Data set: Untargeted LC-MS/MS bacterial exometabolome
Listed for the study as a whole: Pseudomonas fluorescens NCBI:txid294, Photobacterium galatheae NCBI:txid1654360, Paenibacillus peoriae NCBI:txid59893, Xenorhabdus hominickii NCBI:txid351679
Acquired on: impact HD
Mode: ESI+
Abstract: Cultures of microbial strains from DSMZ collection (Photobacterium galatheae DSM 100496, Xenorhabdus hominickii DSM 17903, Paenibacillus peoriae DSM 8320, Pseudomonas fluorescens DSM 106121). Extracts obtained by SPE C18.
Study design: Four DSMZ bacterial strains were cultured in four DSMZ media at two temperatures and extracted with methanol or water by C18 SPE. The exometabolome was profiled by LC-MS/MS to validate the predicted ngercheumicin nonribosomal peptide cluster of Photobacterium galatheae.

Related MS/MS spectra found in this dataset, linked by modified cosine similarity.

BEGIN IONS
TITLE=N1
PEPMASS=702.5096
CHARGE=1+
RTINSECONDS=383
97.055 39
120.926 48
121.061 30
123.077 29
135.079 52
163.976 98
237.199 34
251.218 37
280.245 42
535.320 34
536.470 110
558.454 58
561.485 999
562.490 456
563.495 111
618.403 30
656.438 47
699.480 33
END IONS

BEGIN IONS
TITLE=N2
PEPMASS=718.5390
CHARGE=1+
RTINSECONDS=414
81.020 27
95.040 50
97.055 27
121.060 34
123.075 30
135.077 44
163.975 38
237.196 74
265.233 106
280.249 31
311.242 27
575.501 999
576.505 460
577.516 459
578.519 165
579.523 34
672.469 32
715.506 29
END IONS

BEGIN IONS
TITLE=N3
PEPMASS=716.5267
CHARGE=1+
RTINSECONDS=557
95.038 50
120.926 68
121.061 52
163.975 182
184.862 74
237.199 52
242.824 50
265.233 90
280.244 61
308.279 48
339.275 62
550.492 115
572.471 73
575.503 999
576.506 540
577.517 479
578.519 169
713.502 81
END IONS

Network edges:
N3 to N2: +2.012, +H2
N1 to N3: +14.017, +CH2

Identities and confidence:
N3: PE 34:2, C39H74NO8P, [M+H]+; phosphatidylethanolamine by its class-specific fragments.
N2: Assigned ions: 577.516 C37H69O4+, 575.501 C37H67O4+. phosphatidylethanolamine; PE 34:1; C39H76NO8P; [M+H]+.
N1: Fragments: 561.485 C36H65O4+, 558.454 C35H60NO4+, 536.470 C33H62NO4+, 135.079 C9H11O+. Fragments are those of a phosphatidylethanolamine. Mass fits PE 33:2, C38H72NO8P, as [M+H]+.
